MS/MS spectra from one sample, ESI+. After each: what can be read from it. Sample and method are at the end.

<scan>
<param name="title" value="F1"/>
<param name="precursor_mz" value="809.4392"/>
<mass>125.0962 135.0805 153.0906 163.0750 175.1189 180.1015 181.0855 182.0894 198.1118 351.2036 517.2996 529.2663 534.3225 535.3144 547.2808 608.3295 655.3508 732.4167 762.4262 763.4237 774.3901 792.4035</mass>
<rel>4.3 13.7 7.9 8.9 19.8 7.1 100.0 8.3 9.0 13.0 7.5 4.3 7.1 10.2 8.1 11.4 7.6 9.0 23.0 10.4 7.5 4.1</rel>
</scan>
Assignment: No confident match or formula. Retention time: 12.6 min.

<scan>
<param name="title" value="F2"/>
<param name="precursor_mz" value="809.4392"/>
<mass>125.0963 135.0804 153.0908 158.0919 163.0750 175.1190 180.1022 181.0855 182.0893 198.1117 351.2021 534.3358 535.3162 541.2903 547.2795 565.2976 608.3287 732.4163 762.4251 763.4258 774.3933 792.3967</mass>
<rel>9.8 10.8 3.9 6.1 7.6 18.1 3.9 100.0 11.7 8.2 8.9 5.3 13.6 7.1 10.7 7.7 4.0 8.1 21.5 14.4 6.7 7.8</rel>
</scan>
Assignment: Unassigned. Retention time: 12.6 min.

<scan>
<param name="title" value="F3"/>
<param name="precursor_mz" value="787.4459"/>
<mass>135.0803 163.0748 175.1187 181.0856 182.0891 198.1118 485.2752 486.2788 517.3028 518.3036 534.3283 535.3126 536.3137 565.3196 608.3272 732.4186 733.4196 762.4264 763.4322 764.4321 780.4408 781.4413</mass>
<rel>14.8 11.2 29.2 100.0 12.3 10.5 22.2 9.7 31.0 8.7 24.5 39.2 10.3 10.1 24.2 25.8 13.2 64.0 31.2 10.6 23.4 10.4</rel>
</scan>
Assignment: Not annotated. Retention time: 12.6 min.

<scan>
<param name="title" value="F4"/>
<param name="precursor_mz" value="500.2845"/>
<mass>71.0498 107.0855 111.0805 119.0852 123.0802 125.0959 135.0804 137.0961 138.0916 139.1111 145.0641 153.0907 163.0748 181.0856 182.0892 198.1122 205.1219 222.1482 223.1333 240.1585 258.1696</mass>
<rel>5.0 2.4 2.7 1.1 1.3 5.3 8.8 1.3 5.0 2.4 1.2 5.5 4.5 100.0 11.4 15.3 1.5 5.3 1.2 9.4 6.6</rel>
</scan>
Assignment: Not annotated. Retention time: 12.6 min.

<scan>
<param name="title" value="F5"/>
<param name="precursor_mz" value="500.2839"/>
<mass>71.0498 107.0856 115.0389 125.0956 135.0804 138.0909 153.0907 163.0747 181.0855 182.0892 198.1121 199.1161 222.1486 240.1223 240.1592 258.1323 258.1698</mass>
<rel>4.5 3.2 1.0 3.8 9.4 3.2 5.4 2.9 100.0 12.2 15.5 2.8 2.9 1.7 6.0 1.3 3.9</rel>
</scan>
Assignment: Not annotated. Retention time: 12.7 min.

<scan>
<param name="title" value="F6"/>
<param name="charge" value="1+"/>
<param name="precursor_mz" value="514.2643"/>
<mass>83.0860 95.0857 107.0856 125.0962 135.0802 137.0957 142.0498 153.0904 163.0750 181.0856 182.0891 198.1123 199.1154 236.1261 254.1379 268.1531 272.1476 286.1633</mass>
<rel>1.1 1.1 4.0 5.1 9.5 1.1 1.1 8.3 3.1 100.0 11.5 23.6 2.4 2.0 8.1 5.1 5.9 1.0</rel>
<ion>"" "" "C8H11+" "C8H13O+" "C9H11O+" "" "" "" "" "C10H13O3+" "" "C10H16NO3+" "" "" "" "" "" ""</ion>
</scan>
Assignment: Ion formula C25H40NO10+; adduct and structure open. Retention time: 12.9 min.

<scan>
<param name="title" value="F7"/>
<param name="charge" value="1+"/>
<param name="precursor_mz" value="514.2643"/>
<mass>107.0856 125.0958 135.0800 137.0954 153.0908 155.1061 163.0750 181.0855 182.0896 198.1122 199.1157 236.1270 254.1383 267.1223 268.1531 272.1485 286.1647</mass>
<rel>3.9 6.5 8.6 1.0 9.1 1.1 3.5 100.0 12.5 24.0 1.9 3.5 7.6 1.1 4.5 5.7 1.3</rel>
<ion>"" "C8H13O+" "C9H11O+" "" "C9H13O2+" "" "" "C10H13O3+" "" "C10H16NO3+" "" "" "C13H20NO4+" "" "" "" ""</ion>
</scan>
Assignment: Ion formula C25H40NO10+; adduct and structure open. Retention time: 12.9 min.

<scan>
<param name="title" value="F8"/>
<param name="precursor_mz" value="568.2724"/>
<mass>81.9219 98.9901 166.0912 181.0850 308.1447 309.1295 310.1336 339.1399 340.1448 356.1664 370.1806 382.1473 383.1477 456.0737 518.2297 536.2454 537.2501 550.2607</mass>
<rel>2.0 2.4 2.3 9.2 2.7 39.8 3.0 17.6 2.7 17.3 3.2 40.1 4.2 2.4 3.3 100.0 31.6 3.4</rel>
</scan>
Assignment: No confident match or formula. Retention time: 12.9 min.

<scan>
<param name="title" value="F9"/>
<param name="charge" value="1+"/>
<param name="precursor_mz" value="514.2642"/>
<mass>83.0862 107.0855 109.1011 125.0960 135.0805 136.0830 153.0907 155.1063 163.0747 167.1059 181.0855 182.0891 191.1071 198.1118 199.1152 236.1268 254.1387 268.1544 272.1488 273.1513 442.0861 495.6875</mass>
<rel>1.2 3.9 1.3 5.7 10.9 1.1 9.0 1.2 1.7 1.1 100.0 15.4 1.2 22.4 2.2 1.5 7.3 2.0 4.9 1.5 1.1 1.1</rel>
<ion>"" "" "" "C8H13O+" "C9H11O+" "" "C9H13O2+" "" "" "" "C10H13O3+" "" "" "" "" "" "C13H20NO4+" "" "C13H22NO5+" "" "" ""</ion>
</scan>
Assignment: Ion formula C25H40NO10+; adduct and structure open. Retention time: 12.9 min.

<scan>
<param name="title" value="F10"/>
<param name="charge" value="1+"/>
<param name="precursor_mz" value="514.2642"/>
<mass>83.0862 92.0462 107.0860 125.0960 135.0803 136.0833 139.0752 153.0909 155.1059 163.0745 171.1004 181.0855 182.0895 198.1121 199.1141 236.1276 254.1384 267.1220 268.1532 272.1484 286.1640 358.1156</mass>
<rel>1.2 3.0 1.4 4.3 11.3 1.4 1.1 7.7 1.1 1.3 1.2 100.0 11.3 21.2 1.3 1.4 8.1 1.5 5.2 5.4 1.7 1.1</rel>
<ion>"" "" "" "C8H13O+" "C9H11O+" "" "" "C9H13O2+" "" "" "" "C10H13O3+" "" "C10H16NO3+" "" "" "C13H20NO4+" "" "" "" "" ""</ion>
</scan>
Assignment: Ion formula C25H40NO10+; adduct and structure open. Retention time: 12.9 min.

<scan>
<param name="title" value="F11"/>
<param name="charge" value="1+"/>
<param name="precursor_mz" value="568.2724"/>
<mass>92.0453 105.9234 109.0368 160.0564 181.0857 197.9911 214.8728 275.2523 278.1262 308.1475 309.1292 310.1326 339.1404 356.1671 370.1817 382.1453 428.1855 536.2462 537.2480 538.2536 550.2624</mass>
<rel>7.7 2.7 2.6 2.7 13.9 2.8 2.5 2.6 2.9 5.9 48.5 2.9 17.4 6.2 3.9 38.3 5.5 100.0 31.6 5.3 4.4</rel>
<ion>"" "" "" "" "C10H13O3+" "" "" "" "" "C14H23NNaO5+" "C23H17O+" "" "" "" "" "" "" "C25H39NNaO10+ loss of CH4O" "" "" "C26H41NNaO10+ loss of H2O"</ion>
</scan>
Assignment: Likely formula C26H43NO11 ([M+Na]+, ion C26H43NNaO11+). Likely class: Pyranodioxins. Retention time: 12.9 min.

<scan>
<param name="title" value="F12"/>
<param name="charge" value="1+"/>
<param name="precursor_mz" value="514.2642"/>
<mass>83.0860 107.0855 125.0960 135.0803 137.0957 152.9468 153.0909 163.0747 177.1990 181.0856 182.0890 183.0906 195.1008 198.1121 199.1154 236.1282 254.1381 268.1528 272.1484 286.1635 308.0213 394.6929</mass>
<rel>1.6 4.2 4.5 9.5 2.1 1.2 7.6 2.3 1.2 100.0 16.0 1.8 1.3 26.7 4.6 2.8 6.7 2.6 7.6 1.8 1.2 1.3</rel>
<ion>"" "C8H11+" "C8H13O+" "C9H11O+" "" "" "C9H13O2+" "" "" "C10H13O3+" "" "" "" "C10H16NO3+" "" "" "" "" "" "" "" ""</ion>
</scan>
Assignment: Ion formula C25H40NO10+; adduct and structure open. Retention time: 12.9 min.

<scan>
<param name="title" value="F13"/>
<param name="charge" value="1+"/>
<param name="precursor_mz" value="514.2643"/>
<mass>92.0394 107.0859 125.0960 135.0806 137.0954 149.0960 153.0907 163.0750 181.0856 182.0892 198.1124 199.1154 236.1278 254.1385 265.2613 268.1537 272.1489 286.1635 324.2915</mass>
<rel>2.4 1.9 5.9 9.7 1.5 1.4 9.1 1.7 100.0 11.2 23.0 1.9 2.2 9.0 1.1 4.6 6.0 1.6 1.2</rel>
<ion>"" "" "C8H13O+" "C9H11O+" "" "" "C9H13O2+" "" "C10H13O3+" "" "C10H16NO3+" "" "" "C13H20NO4+" "" "" "C13H22NO5+" "" ""</ion>
</scan>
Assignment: Ion formula C25H40NO10+; adduct and structure open. Retention time: 12.9 min.

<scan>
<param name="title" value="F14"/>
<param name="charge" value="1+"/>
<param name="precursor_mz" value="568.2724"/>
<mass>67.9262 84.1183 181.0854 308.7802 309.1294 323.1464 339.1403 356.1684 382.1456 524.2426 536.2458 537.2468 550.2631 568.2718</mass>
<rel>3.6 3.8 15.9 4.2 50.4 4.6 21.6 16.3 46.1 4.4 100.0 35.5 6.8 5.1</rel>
<ion>"" "" "" "" "C23H17O+" "C15H24NaO6+" "" "C15H27NNaO7+" "" "" "C25H39NNaO10+ loss of CH4O" "" "C26H41NNaO10+ loss of H2O" "C26H43NNaO11+ precursor"</ion>
</scan>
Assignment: Likely formula C26H43NO11 ([M+Na]+, ion C26H43NNaO11+). Likely class: Pyranodioxins. Retention time: 12.9 min.

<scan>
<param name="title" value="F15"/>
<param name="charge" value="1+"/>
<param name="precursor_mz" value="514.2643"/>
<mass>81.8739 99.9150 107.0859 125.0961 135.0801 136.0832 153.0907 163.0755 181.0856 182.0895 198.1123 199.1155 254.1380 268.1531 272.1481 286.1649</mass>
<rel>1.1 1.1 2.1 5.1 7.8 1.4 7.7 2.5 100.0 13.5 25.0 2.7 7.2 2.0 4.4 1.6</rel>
<ion>"" "" "" "C8H13O+" "C9H11O+" "" "C9H13O2+" "" "C10H13O3+" "" "C10H16NO3+" "" "" "" "" ""</ion>
</scan>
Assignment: Ion formula C25H40NO10+; adduct and structure open. Retention time: 12.9 min.

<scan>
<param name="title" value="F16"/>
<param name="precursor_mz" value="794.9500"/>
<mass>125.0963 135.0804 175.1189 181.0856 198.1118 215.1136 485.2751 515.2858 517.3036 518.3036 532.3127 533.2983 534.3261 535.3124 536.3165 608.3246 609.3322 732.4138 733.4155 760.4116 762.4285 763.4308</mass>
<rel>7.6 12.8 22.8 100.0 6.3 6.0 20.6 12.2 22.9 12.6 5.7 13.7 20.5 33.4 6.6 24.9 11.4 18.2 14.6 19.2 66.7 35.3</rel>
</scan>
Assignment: Unknown. Retention time: 12.9 min.

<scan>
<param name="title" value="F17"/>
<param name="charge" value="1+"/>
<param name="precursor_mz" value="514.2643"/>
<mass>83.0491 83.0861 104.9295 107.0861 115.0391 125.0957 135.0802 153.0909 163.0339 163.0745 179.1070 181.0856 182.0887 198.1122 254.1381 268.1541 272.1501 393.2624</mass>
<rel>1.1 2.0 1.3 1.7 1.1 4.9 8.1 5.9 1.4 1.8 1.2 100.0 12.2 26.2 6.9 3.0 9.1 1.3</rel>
<ion>"" "" "" "" "" "C8H13O+" "C9H11O+" "C9H13O2+" "" "" "" "C10H13O3+" "" "C10H16NO3+" "" "" "C13H22NO5+" ""</ion>
</scan>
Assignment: Ion formula C25H40NO10+; adduct and structure open. Retention time: 12.9 min.

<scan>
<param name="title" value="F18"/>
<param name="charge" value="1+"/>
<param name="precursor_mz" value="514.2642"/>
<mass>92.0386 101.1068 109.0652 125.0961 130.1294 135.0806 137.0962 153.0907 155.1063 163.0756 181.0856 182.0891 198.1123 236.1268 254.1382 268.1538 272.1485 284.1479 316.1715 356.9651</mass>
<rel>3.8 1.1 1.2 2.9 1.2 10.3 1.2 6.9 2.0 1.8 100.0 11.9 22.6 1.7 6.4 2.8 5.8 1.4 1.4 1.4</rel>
<ion>"" "" "" "" "" "C9H11O+" "" "C9H13O2+" "" "" "C10H13O3+" "" "C10H16NO3+" "" "C13H20NO4+" "" "" "" "" ""</ion>
</scan>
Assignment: Ion formula C25H40NO10+; adduct and structure open. Retention time: 13.0 min.

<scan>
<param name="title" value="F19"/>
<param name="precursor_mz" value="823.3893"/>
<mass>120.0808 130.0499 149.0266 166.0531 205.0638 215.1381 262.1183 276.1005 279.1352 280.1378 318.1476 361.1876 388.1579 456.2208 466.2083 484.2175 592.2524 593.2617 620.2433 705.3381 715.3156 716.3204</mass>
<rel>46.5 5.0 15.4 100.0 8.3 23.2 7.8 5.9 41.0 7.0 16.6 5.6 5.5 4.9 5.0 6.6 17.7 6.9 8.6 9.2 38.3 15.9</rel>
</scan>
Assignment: No confident match or formula. Retention time: 13.0 min.

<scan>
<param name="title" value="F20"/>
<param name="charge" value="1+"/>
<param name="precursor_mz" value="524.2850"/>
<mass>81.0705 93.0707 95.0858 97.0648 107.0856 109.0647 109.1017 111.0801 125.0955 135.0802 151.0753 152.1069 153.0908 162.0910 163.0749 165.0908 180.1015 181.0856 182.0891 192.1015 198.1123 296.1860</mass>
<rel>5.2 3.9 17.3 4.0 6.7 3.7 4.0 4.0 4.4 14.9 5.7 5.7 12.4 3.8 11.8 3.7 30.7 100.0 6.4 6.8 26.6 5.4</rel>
<ion>"C6H9+" "" "C7H11+" "C6H9O+" "C8H11+" "" "C8H13+" "C7H11O+" "C8H13O+" "C9H11O+" "C9H11O2+" "C9H14NO+" "C9H13O2+" "" "C10H11O2+" "" "C10H14NO2+" "C10H13O3+" "" "C11H14NO2+" "C10H16NO3+" "C16H26NO4+"</ion>
</scan>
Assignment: Ion formula C27H42NO9+; adduct and structure open. Retention time: 13.0 min.

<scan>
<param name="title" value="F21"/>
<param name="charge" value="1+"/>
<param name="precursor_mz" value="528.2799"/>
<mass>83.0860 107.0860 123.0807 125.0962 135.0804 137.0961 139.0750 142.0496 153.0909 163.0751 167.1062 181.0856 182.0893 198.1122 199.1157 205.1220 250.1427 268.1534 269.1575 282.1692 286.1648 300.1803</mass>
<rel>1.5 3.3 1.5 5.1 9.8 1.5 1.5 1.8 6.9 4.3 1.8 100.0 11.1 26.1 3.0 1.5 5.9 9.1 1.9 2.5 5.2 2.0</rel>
<ion>"" "" "" "C8H13O+" "C9H11O+" "" "" "" "C9H13O2+" "C10H11O2+" "" "C10H13O3+" "" "C10H16NO3+" "" "" "" "" "" "" "C14H24NO5+" ""</ion>
</scan>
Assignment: Ion formula C26H42NO10+; adduct and structure open. Likely class: Pyranodioxins. Retention time: 13.0 min.

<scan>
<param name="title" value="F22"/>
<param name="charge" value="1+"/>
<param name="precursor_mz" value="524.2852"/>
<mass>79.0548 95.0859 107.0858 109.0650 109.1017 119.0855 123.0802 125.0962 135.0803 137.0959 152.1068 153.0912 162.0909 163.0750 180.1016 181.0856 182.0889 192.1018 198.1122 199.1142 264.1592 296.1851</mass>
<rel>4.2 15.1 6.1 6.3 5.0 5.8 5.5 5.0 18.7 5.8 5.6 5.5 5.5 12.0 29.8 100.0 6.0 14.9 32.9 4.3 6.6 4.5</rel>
<ion>"C6H7+" "C7H11+" "C8H11+" "C7H9O+" "C8H13+" "C9H11+" "C8H11O+" "C8H13O+" "C9H11O+" "C9H13O+" "C9H14NO+" "C9H13O2+" "C10H12NO+" "C10H11O2+" "C10H14NO2+" "C10H13O3+" "" "C11H14NO2+" "C10H16NO3+" "" "C15H22NO3+" "C16H26NO4+"</ion>
</scan>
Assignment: Ion formula C27H42NO9+; adduct and structure open. Retention time: 13.0 min.

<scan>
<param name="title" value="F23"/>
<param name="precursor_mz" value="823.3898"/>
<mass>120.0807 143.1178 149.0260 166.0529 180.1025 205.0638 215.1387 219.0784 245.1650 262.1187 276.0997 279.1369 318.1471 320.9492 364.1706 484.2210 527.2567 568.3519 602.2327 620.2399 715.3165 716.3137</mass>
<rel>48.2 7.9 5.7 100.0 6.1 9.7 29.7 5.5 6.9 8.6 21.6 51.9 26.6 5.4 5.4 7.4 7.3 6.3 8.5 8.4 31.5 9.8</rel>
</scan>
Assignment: Unassigned. Retention time: 13.0 min.

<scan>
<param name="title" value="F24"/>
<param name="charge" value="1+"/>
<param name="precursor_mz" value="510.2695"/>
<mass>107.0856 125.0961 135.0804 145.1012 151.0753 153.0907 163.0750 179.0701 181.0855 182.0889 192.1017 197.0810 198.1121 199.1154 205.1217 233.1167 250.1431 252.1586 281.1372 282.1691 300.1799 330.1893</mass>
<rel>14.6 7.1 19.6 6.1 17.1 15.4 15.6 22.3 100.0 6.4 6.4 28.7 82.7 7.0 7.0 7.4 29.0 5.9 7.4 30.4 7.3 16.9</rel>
<ion>"C8H11+" "C8H13O+" "C9H11O+" "C11H13+" "C9H11O2+" "C9H13O2+" "C10H11O2+" "C10H11O3+" "C10H13O3+" "" "C11H14NO2+" "C10H13O4+" "C10H16NO3+" "" "" "C14H17O3+" "" "" "" "" "" ""</ion>
</scan>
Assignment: Ion formula C26H40NO9+; adduct and structure open. Retention time: 13.0 min.

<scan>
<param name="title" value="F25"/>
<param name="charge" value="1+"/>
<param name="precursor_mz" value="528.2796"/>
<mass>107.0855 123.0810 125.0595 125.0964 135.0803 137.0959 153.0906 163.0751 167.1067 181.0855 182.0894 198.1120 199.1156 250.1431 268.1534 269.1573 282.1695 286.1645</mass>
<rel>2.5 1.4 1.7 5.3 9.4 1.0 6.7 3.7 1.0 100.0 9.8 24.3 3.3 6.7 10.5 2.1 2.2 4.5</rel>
<ion>"" "" "" "C8H13O+" "C9H11O+" "" "C9H13O2+" "" "" "C10H13O3+" "" "C10H16NO3+" "" "" "" "" "" "C14H24NO5+"</ion>
</scan>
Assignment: Ion formula C26H42NO10+; adduct and structure open. Likely class: Pyranodioxins. Retention time: 13.0 min.

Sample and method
Mass spectrometer: Q Exactive
Preparation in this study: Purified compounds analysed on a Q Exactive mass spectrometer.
Sample metadata: method: Q Exactive; run type: standard
Study: Theonella swinhoei standards
